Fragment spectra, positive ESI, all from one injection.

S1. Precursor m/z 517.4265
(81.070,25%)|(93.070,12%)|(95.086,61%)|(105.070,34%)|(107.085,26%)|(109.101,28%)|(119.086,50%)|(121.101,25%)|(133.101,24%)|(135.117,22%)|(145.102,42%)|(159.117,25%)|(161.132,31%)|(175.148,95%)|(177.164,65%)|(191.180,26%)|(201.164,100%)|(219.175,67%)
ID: Best ion formula, uncertain: C33H57O4+. (p = 0.75). RT 1219 s.
Peak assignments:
m/z 219.175 C15H23O+
m/z 201.164 C15H21+
m/z 191.180 C14H23+
m/z 177.164 C13H21+
m/z 175.148 C13H19+
m/z 161.132 C12H17+
m/z 159.117 C12H15+
m/z 145.102 C11H13+
m/z 135.117 C10H15+
m/z 133.101 C10H13+
m/z 121.101 C9H13+
m/z 119.086 C9H11+
m/z 109.101 C8H13+
m/z 107.085 C8H11+
m/z 105.070 C8H9+
m/z 95.086 C7H11+
m/z 93.070 C7H9+
m/z 81.070 C6H9+

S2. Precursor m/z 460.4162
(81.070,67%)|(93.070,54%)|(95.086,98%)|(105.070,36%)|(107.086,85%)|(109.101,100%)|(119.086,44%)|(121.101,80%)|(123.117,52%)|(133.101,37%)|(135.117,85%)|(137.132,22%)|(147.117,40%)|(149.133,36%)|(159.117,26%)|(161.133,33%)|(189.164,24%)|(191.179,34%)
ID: Ion C30H54NO2+, likely [M+NH4]+ of C30H50O2; structure open. Likely class: Prenol lipids. (p = 0.95). RT 1225 s.
Possible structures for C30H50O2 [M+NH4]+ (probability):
diepoxysqualene, CC(=CCCC=C(C)CCC=C(C)CCC1OC1(C)C)CCC=C(C)CCC1OC1(C)C 0.20
CC(=CCCC=C(C)CCC1OC1(C)C)CCC=C(C)CCC=C(C)CCC1OC1(C)C 0.03
other 0.77
Peak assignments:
m/z 191.179 C14H23+
m/z 189.164 C14H21+
m/z 161.133 C12H17+
m/z 159.117 C12H15+
m/z 149.133 C11H17+
m/z 147.117 C11H15+
m/z 137.132 C10H17+
m/z 135.117 C10H15+
m/z 133.101 C10H13+
m/z 123.117 C9H15+
m/z 121.101 C9H13+
m/z 119.086 C9H11+
m/z 109.101 C8H13+
m/z 107.086 C8H11+
m/z 105.070 C8H9+
m/z 95.086 C7H11+
m/z 93.070 C7H9+
m/z 81.070 C6H9+

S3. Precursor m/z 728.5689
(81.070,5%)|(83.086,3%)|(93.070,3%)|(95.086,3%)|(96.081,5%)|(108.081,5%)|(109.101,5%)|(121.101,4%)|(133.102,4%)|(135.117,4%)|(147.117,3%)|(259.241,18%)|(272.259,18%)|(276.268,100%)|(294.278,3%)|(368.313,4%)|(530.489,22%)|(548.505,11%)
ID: Lipid HexCer 35:2;O3 (C41H77NO9, [M+H]+); chains and positions are not fixed. (p = 0.91). RT 1226 s.
Peak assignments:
m/z 548.505 C35H66NO3+ (C6H12O6 lost)
m/z 276.268 C19H34N+
m/z 272.259 C16H34NO2+
m/z 259.241 C19H31+
m/z 121.101 C9H13+
m/z 109.101 C8H13+
m/z 108.081 C7H10N+
m/z 96.081 C6H10N+
m/z 81.070 C6H9+

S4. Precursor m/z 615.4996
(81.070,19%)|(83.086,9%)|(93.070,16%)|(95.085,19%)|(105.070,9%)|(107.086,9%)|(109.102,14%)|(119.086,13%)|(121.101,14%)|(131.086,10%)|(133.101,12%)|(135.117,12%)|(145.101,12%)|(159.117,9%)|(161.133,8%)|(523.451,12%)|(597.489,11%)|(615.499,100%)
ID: The ion is C39H67O5+. Likely class: Glycerolipids. (p = 0.99). RT 1240 s.
Peak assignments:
m/z 615.499 precursor
m/z 597.489 C39H65O4+ (H2O lost)
m/z 523.451 C36H59O2+ (C3H8O3 lost)
m/z 161.133 C12H17+
m/z 159.117 C12H15+
m/z 145.101 C11H13+
m/z 135.117 C10H15+
m/z 133.101 C10H13+
m/z 131.086 C10H11+
m/z 121.101 C9H13+
m/z 119.086 C9H11+
m/z 109.102 C8H13+
m/z 107.086 C8H11+
m/z 105.070 C8H9+
m/z 95.085 C7H11+
m/z 93.070 C7H9+
m/z 83.086 C6H11+
m/z 81.070 C6H9+

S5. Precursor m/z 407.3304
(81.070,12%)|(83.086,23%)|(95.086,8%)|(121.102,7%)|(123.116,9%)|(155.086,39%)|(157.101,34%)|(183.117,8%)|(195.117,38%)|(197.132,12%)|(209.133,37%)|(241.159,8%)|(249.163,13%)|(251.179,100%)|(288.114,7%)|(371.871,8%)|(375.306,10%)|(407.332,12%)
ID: The ion is C29H43O+. (p = 1.00). RT 1241 s.
Possible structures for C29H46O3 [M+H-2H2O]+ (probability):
COC1C=C2C(=CCC3(C)C2CCC3C(C)C=CC(C)C(C)C)C2(C)CCC(O)CC12O 0.13
COC1C2=C3CCC(C(C)C=CC(C)C(C)C)C3(C)CCC2C2(C)CCC(O)CC23OC13 0.04
other 0.83
Peak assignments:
m/z 407.332 precursor
m/z 375.306 C28H39+ (CH4O lost)
m/z 251.179 C19H23+ (C10H20O lost)
m/z 249.163 C19H21+ (C10H22O lost)
m/z 241.159 C17H21O+ (C12H22 lost)
m/z 209.133 C16H17+ (C13H26O lost)
m/z 197.132 C15H17+
m/z 195.117 C15H15+
m/z 183.117 C14H15+
m/z 157.101 C12H13+
m/z 155.086 C12H11+
m/z 123.116 C9H15+
m/z 121.102 C9H13+
m/z 95.086 C7H11+
m/z 83.086 C6H11+
m/z 81.070 C6H9+

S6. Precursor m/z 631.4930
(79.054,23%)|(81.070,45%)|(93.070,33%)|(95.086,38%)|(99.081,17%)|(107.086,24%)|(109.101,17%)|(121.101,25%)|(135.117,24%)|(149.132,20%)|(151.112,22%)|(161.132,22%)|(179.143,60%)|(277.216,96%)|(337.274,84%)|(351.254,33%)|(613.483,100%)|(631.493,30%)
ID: The ion is C39H67O6+. (p = 0.97). RT 1249 s.
Peak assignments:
m/z 631.493 precursor
m/z 613.483 C39H65O5+ (H2O lost)
m/z 351.254 C21H35O4+
m/z 337.274 C21H37O3+
m/z 277.216 C18H29O2+
m/z 179.143 C12H19O+
m/z 161.132 C12H17+
m/z 151.112 C10H15O+
m/z 149.132 C11H17+
m/z 135.117 C10H15+
m/z 121.101 C9H13+
m/z 109.101 C8H13+
m/z 107.086 C8H11+
m/z 99.081 C6H11O+
m/z 95.086 C7H11+
m/z 93.070 C7H9+
m/z 81.070 C6H9+
m/z 79.054 C6H7+

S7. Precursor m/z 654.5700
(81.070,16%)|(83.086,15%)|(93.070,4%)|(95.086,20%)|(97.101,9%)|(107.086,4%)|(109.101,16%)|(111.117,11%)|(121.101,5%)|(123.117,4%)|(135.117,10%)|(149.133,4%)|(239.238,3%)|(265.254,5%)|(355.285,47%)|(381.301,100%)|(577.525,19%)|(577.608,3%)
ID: Ion C39H76NO6+, likely [M+NH4]+ of C39H72O6; structure open. (p = 0.98). RT 1254 s.
Peak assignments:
m/z 381.301 C23H41O4+
m/z 355.285 C21H39O4+
m/z 265.254 C18H33O+
m/z 149.133 C11H17+
m/z 135.117 C10H15+
m/z 123.117 C9H15+
m/z 121.101 C9H13+
m/z 111.117 C8H15+
m/z 109.101 C8H13+
m/z 97.101 C7H13+
m/z 95.086 C7H11+
m/z 83.086 C6H11+
m/z 81.070 C6H9+

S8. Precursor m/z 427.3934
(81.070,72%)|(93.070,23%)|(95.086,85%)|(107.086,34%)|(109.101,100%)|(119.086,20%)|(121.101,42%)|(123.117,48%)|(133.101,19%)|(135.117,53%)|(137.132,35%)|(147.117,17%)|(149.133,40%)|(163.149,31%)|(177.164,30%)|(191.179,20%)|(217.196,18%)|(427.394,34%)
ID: Ion C30H51O+, likely [M+H]+ of C30H50O; structure open. Likely class: Prenol lipids. (p = 0.94). RT 1255 s.
Possible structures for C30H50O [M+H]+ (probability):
Friedelin, CC1C(=O)CCC2C1(C)CCC1C2(C)CCC2(C)C3CC(C)(C)CCC3(C)CCC12C 0.48
Germanicol, CC1(C)C=C2C3CCC4C5(C)CCC(O)C(C)(C)C5CCC4(C)C3(C)CCC2(C)CC1 0.08
CC1C(=O)CCC2C1(C)CCC1(C)C3(C)CCC4(C)CCC(C)(C)CC4C3CCC21C 0.05
CC1CC(C)(C)CC2C1CCC1(C)C3CCC4(C)C(C)C(=O)CCC4C3(C)CCC21C 0.03
other 0.36
Peak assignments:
m/z 427.394 precursor
m/z 217.196 C16H25+
m/z 191.179 C14H23+
m/z 177.164 C13H21+
m/z 163.149 C12H19+
m/z 149.133 C11H17+
m/z 147.117 C11H15+
m/z 137.132 C10H17+
m/z 135.117 C10H15+
m/z 133.101 C10H13+
m/z 123.117 C9H15+
m/z 121.101 C9H13+
m/z 119.086 C9H11+
m/z 109.101 C8H13+
m/z 107.086 C8H11+
m/z 95.086 C7H11+
m/z 93.070 C7H9+
m/z 81.070 C6H9+

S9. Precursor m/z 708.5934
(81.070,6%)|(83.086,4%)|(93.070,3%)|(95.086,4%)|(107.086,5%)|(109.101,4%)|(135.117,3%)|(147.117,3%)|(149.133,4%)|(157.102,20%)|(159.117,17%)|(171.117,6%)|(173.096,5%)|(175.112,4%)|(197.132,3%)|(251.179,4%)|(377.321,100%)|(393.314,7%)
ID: Ion C46H78NO4+, likely [M+NH4]+ of C46H74O4; structure open. (p = 0.98). RT 1259 s.
Possible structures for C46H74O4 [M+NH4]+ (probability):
CCCCCC=CCC=CCCCCCCCC(=O)OC1CCC2(C)C3CCC4(C)C(C(C)C=CC(C)C(C)C)CCC4C34C=CC2(C1)OO4 0.24
Erinarol C, CCC=CCC=CCC=CCCCCCCCC(=O)OC1C=C2C3CCC(C(C)C=CC(C)C(C)C)C3(C)CCC2C2(C)CCC(O)CC12O 0.04
other 0.72
Peak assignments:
m/z 393.314 C28H41O+
m/z 377.321 C28H41+
m/z 175.112 C12H15O+
m/z 173.096 C12H13O+
m/z 171.117 C13H15+
m/z 159.117 C12H15+
m/z 157.102 C12H13+
m/z 109.101 C8H13+
m/z 107.086 C8H11+
m/z 83.086 C6H11+
m/z 81.070 C6H9+

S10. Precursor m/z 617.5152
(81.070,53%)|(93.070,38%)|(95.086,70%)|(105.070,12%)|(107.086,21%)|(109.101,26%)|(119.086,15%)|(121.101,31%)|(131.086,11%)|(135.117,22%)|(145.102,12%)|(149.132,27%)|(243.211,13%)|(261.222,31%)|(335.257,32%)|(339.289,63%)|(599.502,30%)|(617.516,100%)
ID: Best ion formula, uncertain: C39H69O5+. (p = 0.70). RT 1260 s.
Peak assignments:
m/z 617.516 precursor
m/z 599.502 C39H67O4+ (H2O lost)
m/z 339.289 C21H39O3+
m/z 335.257 C21H35O3+
m/z 261.222 C18H29O+
m/z 243.211 C18H27+
m/z 149.132 C11H17+
m/z 145.102 C11H13+
m/z 135.117 C10H15+
m/z 131.086 C10H11+
m/z 121.101 C9H13+
m/z 119.086 C9H11+
m/z 109.101 C8H13+
m/z 107.086 C8H11+
m/z 105.070 C8H9+
m/z 95.086 C7H11+
m/z 93.070 C7H9+
m/z 81.070 C6H9+

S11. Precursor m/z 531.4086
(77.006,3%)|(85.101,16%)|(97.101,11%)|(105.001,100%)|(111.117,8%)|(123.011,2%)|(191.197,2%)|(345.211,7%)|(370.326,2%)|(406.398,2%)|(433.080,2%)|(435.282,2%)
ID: Ion C30H59O5S+, likely [M+H]+ of C30H58O5S; structure open. (p = 0.97). RT 1265 s.
Possible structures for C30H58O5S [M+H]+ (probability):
Didodecyl 3,3'-sulphinylbispropionate, CCCCCCCCCCCCOC(=O)CC[S+]([O-])CCC(=O)OCCCCCCCCCCCC 0.44
CCCCCCCCCCCCOC(=O)CCSCCC(=O)OCCCCCCC(O)CCCCC 0.04
CCCCCCCCCCCCOC(=O)CCSCC(O)C(=O)OCCCCCCCCCCCC 0.03
CCCCCCCCCCCCOC(=O)CCSCCC(=O)OCCCCCCCCCCCCO (in silico) 0.03
other 0.46
Peak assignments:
m/z 345.211 C18H33O4S+ (C12H26O lost)
m/z 111.117 C8H15+
m/z 105.001 C3H5O2S+
m/z 97.101 C7H13+
m/z 85.101 C6H13+

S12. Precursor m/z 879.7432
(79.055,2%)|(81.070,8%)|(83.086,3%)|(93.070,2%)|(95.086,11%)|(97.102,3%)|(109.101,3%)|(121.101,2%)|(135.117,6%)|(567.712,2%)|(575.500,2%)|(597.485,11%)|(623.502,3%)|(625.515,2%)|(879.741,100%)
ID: Ion C55H100NaO6+, likely [M+Na]+ of C55H100O6; structure open. (p = 0.94). RT 1266 s.
Peak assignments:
m/z 879.741 precursor
m/z 625.515 C39H70NaO4+
m/z 623.502 C39H68NaO4+
m/z 597.485 C37H66NaO4+
m/z 575.500 C35H68NaO4+
m/z 135.117 C10H15+
m/z 121.101 C9H13+
m/z 109.101 C8H13+
m/z 97.102 C7H13+
m/z 95.086 C7H11+
m/z 93.070 C7H9+
m/z 83.086 C6H11+
m/z 81.070 C6H9+
m/z 79.055 C6H7+

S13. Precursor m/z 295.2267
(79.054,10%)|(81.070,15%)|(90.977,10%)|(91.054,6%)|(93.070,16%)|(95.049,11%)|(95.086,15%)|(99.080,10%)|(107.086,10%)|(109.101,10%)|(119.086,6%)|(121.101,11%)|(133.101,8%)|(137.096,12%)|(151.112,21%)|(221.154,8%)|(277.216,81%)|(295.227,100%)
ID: The ion is C18H31O3+. (p = 1.00). RT 1268 s.
Peak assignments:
m/z 295.227 precursor
m/z 277.216 C18H29O2+ (H2O lost)
m/z 221.154 C14H21O2+ (C4H10O lost)
m/z 151.112 C10H15O+ (C8H16O2 lost)
m/z 137.096 C9H13O+ (C9H18O2 lost)
m/z 133.101 C10H13+ (C8H18O3 lost)
m/z 121.101 C9H13+ (C9H18O3 lost)
m/z 119.086 C9H11+ (C9H20O3 lost)
m/z 109.101 C8H13+ (C10H18O3 lost)
m/z 107.086 C8H11+ (C10H20O3 lost)
m/z 99.080 C6H11O+ (C12H20O2 lost)
m/z 95.086 C7H11+
m/z 95.049 C6H7O+
m/z 93.070 C7H9+
m/z 91.054 C7H7+
m/z 81.070 C6H9+
m/z 79.054 C6H7+

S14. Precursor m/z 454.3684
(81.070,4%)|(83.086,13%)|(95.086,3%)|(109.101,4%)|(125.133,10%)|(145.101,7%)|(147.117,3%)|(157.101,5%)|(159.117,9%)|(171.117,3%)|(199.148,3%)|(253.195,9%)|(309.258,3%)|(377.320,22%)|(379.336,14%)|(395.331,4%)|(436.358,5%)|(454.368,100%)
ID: Best ion formula, uncertain: C30H48NO2+. (p = 0.78). RT 1268 s.
Peak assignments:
m/z 454.368 precursor
m/z 436.358 C30H46NO+ (H2O lost)
m/z 395.331 C28H43O+ (C2H5NO lost)
m/z 379.336 C28H43+ (C2H5NO2 lost)
m/z 377.320 C28H41+ (C2H7NO2 lost)
m/z 309.258 C23H33+ (C7H15NO2 lost)
m/z 253.195 C19H25+
m/z 199.148 C15H19+
m/z 171.117 C13H15+
m/z 159.117 C12H15+
m/z 157.101 C12H13+
m/z 147.117 C11H15+
m/z 145.101 C11H13+
m/z 125.133 C9H17+
m/z 109.101 C8H13+
m/z 95.086 C7H11+
m/z 83.086 C6H11+
m/z 81.070 C6H9+

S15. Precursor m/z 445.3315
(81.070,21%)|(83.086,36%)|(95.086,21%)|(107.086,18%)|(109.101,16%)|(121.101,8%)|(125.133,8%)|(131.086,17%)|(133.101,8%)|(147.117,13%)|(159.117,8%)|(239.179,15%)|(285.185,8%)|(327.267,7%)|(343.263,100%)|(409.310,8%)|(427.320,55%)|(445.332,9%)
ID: Formula only (level 4): ion C28H45O4+; adduct uncertain. RT 1272 s.
Peak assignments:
m/z 445.332 precursor
m/z 427.320 C28H43O3+ (H2O lost)
m/z 409.310 C28H41O2+ (2 H2O lost)
m/z 343.263 C23H35O2+ (C5H10O2 lost)
m/z 327.267 C23H35O+ (C5H10O3 lost)
m/z 285.185 C19H25O2+ (C9H20O2 lost)
m/z 239.179 C18H23+
m/z 159.117 C12H15+
m/z 147.117 C11H15+
m/z 133.101 C10H13+
m/z 131.086 C10H11+
m/z 125.133 C9H17+
m/z 121.101 C9H13+
m/z 109.101 C8H13+
m/z 107.086 C8H11+
m/z 95.086 C7H11+
m/z 83.086 C6H11+
m/z 81.070 C6H9+

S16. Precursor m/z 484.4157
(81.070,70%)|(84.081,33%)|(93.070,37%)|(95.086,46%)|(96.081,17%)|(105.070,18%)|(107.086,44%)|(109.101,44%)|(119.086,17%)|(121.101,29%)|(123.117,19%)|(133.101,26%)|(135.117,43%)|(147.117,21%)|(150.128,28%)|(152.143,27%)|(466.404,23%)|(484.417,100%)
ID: The ion is C32H54NO2+. (p = 1.00). RT 1275 s.
Peak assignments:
m/z 484.417 precursor
m/z 466.404 C32H52NO+ (H2O lost)
m/z 152.143 C10H18N+
m/z 150.128 C10H16N+
m/z 147.117 C11H15+
m/z 135.117 C10H15+
m/z 133.101 C10H13+
m/z 123.117 C9H15+
m/z 121.101 C9H13+
m/z 119.086 C9H11+
m/z 109.101 C8H13+
m/z 107.086 C8H11+
m/z 105.070 C8H9+
m/z 96.081 C6H10N+
m/z 95.086 C7H11+
m/z 93.070 C7H9+
m/z 84.081 C5H10N+
m/z 81.070 C6H9+

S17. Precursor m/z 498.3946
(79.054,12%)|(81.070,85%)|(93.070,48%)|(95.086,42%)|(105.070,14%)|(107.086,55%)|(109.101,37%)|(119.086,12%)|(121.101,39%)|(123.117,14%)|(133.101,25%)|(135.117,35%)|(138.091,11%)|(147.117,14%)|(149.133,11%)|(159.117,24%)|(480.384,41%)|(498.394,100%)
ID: The ion is C32H52NO3+. (p = 0.99). RT 1275 s.
Peak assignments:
m/z 498.394 precursor
m/z 480.384 C32H50NO2+ (H2O lost)
m/z 159.117 C12H15+
m/z 149.133 C11H17+
m/z 147.117 C11H15+
m/z 138.091 C8H12NO+
m/z 135.117 C10H15+
m/z 133.101 C10H13+
m/z 123.117 C9H15+
m/z 121.101 C9H13+
m/z 119.086 C9H11+
m/z 109.101 C8H13+
m/z 107.086 C8H11+
m/z 105.070 C8H9+
m/z 95.086 C7H11+
m/z 93.070 C7H9+
m/z 81.070 C6H9+
m/z 79.054 C6H7+

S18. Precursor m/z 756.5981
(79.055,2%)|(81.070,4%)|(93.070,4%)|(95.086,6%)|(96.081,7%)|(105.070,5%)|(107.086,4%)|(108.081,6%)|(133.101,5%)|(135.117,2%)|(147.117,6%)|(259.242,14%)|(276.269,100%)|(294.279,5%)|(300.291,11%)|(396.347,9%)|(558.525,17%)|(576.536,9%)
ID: Ion C43H82NO9+, likely [M+H]+ of C43H81NO9; structure open. (p = 0.99). RT 1276 s.
Peak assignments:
m/z 576.536 C37H70NO3+ (C6H12O6 lost)
m/z 558.525 C37H68NO2+ (C6H14O7 lost)
m/z 396.347 C24H46NO3+
m/z 300.291 C18H38NO2+
m/z 294.279 C19H36NO+
m/z 276.269 C19H34N+
m/z 259.242 C19H31+
m/z 147.117 C11H15+
m/z 133.101 C10H13+
m/z 108.081 C7H10N+
m/z 105.070 C8H9+
m/z 96.081 C6H10N+
m/z 95.086 C7H11+
m/z 93.070 C7H9+
m/z 81.070 C6H9+

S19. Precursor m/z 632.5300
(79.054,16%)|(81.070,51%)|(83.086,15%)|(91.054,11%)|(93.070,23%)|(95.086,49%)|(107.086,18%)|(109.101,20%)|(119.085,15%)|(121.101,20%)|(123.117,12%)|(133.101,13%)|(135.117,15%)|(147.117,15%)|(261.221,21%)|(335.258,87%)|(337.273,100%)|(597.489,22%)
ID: Best ion formula, uncertain: C39H70NO5+. RT 1281 s.
Peak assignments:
m/z 597.489 C39H65O4+ (H2O + NH3 lost)
m/z 337.273 C21H37O3+
m/z 335.258 C21H35O3+
m/z 261.221 C18H29O+
m/z 147.117 C11H15+
m/z 135.117 C10H15+
m/z 133.101 C10H13+
m/z 123.117 C9H15+
m/z 121.101 C9H13+
m/z 119.085 C9H11+
m/z 109.101 C8H13+
m/z 107.086 C8H11+
m/z 95.086 C7H11+
m/z 93.070 C7H9+
m/z 91.054 C7H7+
m/z 83.086 C6H11+
m/z 81.070 C6H9+
m/z 79.054 C6H7+

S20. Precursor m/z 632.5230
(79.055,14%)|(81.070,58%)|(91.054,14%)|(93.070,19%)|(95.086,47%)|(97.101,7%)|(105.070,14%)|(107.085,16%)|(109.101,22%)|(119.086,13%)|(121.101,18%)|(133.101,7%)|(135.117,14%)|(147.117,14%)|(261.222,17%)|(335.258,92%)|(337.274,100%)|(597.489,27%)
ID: Fragments are those of a diacylglycerol. Mass fits DG 18:2_18:3, C39H66O5, as [M+NH4]+. RT 1285 s.
Peak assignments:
m/z 597.489 C39H65O4+ (H2O + NH3 lost)
m/z 337.274 C21H37O3+
m/z 335.258 C21H35O3+
m/z 261.222 C18H29O+
m/z 147.117 C11H15+
m/z 135.117 C10H15+
m/z 133.101 C10H13+
m/z 121.101 C9H13+
m/z 119.086 C9H11+
m/z 109.101 C8H13+
m/z 107.085 C8H11+
m/z 105.070 C8H9+
m/z 97.101 C7H13+
m/z 95.086 C7H11+
m/z 93.070 C7H9+
m/z 91.054 C7H7+
m/z 81.070 C6H9+
m/z 79.055 C6H7+

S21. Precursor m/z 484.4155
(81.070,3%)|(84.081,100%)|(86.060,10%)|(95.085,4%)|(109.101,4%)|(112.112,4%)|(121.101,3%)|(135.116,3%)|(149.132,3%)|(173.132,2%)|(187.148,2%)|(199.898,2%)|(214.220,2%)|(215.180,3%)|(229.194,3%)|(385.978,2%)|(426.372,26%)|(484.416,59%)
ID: Best ion formula, uncertain: C32H54NO2+. (p = 0.85). RT 1300 s.
Possible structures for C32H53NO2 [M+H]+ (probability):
CC(=O)OC1CCC2(C)C3=C(CCC2C1(C)C)C1(C)CCC(C(C)CCC2NC2(C)C)C1(C)CC3 0.21
other 0.79
Peak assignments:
m/z 484.416 precursor
m/z 426.372 C29H48NO+ (C3H6O lost)
m/z 112.112 C7H14N+
m/z 109.101 C8H13+
m/z 86.060 C4H8NO+
m/z 84.081 C5H10N+

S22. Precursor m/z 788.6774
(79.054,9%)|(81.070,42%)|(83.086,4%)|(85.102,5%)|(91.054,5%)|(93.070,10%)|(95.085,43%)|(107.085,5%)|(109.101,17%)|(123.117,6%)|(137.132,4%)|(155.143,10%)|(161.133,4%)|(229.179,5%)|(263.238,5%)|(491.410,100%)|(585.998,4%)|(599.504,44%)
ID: [M+NH4]+ of TG 46:4, C49H86O6 (rule-based lipid annotation). RT 1312 s.
Peak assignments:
m/z 599.504 C39H67O4+ (C10H23NO2 lost)
m/z 491.410 C31H55O4+
m/z 263.238 C18H31O+
m/z 229.179 C13H25O3+
m/z 155.143 C10H19O+
m/z 137.132 C10H17+
m/z 123.117 C9H15+
m/z 109.101 C8H13+
m/z 107.085 C8H11+
m/z 95.085 C7H11+
m/z 93.070 C7H9+
m/z 91.054 C7H7+
m/z 85.102 C6H13+
m/z 83.086 C6H11+
m/z 81.070 C6H9+
m/z 79.054 C6H7+

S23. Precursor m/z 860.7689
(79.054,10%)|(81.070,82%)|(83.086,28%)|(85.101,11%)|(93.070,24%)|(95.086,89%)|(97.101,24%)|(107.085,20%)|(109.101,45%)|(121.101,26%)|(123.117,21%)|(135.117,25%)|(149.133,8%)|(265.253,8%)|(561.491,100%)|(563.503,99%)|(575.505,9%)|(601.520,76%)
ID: Lipid: TG 51:3 (C54H98O6, [M+NH4]+). RT 1318 s.
Peak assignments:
m/z 601.520 C39H69O4+
m/z 575.505 C37H67O4+
m/z 563.503 C36H67O4+
m/z 561.491 C36H65O4+
m/z 265.253 C18H33O+
m/z 149.133 C11H17+
m/z 135.117 C10H15+
m/z 123.117 C9H15+
m/z 121.101 C9H13+
m/z 109.101 C8H13+
m/z 107.085 C8H11+
m/z 97.101 C7H13+
m/z 95.086 C7H11+
m/z 93.070 C7H9+
m/z 85.101 C6H13+
m/z 83.086 C6H11+
m/z 81.070 C6H9+
m/z 79.054 C6H7+

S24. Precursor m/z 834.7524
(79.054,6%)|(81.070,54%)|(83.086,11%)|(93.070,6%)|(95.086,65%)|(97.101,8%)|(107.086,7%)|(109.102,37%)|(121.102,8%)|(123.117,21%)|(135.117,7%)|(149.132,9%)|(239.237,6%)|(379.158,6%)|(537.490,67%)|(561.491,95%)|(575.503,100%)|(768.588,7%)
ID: Lipid: TG 49:2 (C52H96O6, [M+NH4]+). RT 1320 s.
Peak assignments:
m/z 575.503 C37H67O4+
m/z 561.491 C36H65O4+
m/z 537.490 C34H65O4+
m/z 239.237 C16H31O+
m/z 149.132 C11H17+
m/z 135.117 C10H15+
m/z 123.117 C9H15+
m/z 121.102 C9H13+
m/z 109.102 C8H13+
m/z 107.086 C8H11+
m/z 97.101 C7H13+
m/z 95.086 C7H11+
m/z 93.070 C7H9+
m/z 83.086 C6H11+
m/z 81.070 C6H9+
m/z 79.054 C6H7+

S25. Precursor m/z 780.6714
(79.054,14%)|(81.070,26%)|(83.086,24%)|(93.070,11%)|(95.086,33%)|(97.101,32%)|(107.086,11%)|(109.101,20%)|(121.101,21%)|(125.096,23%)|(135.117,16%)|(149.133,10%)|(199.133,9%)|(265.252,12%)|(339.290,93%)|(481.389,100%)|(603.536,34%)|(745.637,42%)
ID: Ion C47H90NO7+, likely [M+NH4]+ of C47H86O7; structure open. (p = 0.99). RT 1322 s.
Peak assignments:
m/z 745.637 C47H85O6+ (H2O + NH3 lost)
m/z 603.536 C39H71O4+ (C8H19NO3 lost)
m/z 481.389 C29H53O5+
m/z 339.290 C21H39O3+
m/z 265.252 C18H33O+
m/z 199.133 C11H19O3+
m/z 149.133 C11H17+
m/z 135.117 C10H15+
m/z 125.096 C8H13O+
m/z 121.101 C9H13+
m/z 109.101 C8H13+
m/z 107.086 C8H11+
m/z 97.101 C7H13+
m/z 95.086 C7H11+
m/z 93.070 C7H9+
m/z 83.086 C6H11+
m/z 81.070 C6H9+
m/z 79.054 C6H7+

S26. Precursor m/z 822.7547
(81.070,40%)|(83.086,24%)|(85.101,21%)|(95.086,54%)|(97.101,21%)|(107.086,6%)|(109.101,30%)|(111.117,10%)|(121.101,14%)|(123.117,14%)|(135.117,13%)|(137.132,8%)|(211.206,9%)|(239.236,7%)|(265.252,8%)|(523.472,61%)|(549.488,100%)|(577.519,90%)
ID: [M+NH4]+ of TG 48:1, C51H96O6 (rule-based lipid annotation). RT 1340 s.
Peak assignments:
m/z 577.519 C37H69O4+
m/z 549.488 C35H65O4+
m/z 523.472 C33H63O4+
m/z 265.252 C18H33O+
m/z 239.236 C16H31O+
m/z 211.206 C14H27O+
m/z 137.132 C10H17+
m/z 135.117 C10H15+
m/z 123.117 C9H15+
m/z 121.101 C9H13+
m/z 111.117 C8H15+
m/z 109.101 C8H13+
m/z 107.086 C8H11+
m/z 97.101 C7H13+
m/z 95.086 C7H11+
m/z 85.101 C6H13+
m/z 83.086 C6H11+
m/z 81.070 C6H9+

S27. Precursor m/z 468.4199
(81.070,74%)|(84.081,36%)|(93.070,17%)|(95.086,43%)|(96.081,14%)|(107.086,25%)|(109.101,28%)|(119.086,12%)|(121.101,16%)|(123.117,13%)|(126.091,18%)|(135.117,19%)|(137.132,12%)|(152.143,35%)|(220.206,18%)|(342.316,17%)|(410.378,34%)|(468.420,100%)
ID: Ion C32H54NO+, likely [M+H]+ of C32H53NO; structure open. (p = 0.86). RT 1342 s.
Peak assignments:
m/z 468.420 precursor
m/z 410.378 C29H48N+ (C3H6O lost)
m/z 342.316 C24H40N+ (C8H14O lost)
m/z 220.206 C15H26N+
m/z 152.143 C10H18N+
m/z 137.132 C10H17+
m/z 135.117 C10H15+
m/z 126.091 C7H12NO+
m/z 123.117 C9H15+
m/z 121.101 C9H13+
m/z 119.086 C9H11+
m/z 109.101 C8H13+
m/z 107.086 C8H11+
m/z 96.081 C6H10N+
m/z 95.086 C7H11+
m/z 93.070 C7H9+
m/z 84.081 C5H10N+
m/z 81.070 C6H9+

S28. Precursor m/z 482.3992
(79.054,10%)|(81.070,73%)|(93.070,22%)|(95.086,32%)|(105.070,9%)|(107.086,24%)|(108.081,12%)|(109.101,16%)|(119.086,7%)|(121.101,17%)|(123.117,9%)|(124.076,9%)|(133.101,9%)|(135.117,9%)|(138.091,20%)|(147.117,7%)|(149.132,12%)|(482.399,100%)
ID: Ion C32H52NO2+, likely [M+H]+ of C32H51NO2; structure open. (p = 0.77). RT 1344 s.
Peak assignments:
m/z 482.399 precursor
m/z 149.132 C11H17+
m/z 147.117 C11H15+
m/z 138.091 C8H12NO+
m/z 135.117 C10H15+
m/z 133.101 C10H13+
m/z 124.076 C7H10NO+
m/z 123.117 C9H15+
m/z 121.101 C9H13+
m/z 119.086 C9H11+
m/z 109.101 C8H13+
m/z 108.081 C7H10N+
m/z 107.086 C8H11+
m/z 105.070 C8H9+
m/z 95.086 C7H11+
m/z 93.070 C7H9+
m/z 81.070 C6H9+
m/z 79.054 C6H7+

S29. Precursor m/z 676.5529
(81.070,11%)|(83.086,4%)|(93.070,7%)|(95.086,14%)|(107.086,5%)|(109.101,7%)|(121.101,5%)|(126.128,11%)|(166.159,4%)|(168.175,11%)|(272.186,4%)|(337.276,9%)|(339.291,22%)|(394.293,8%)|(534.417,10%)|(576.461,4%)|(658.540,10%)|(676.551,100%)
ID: The ion is C41H74NO6+. (p = 0.93). RT 1348 s.
Peak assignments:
m/z 676.551 precursor
m/z 658.540 C41H72NO5+ (H2O lost)
m/z 576.461 C35H62NO5+ (C6H12O lost)
m/z 534.417 C32H56NO5+ (C9H18O lost)
m/z 339.291 C21H39O3+
m/z 337.276 C21H37O3+
m/z 272.186 C14H26NO4+
m/z 168.175 C11H22N+
m/z 166.159 C11H20N+
m/z 126.128 C8H16N+
m/z 121.101 C9H13+
m/z 109.101 C8H13+
m/z 107.086 C8H11+
m/z 95.086 C7H11+
m/z 93.070 C7H9+
m/z 83.086 C6H11+
m/z 81.070 C6H9+

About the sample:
Sample origin: Fusarium culmorum
MS platform: Q-Exactive
Preparation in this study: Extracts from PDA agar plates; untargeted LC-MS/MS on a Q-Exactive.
Sample: medium: PDA agar; treatment: monoculture
Title: Fusarium - Serratia Interaction
Keywords: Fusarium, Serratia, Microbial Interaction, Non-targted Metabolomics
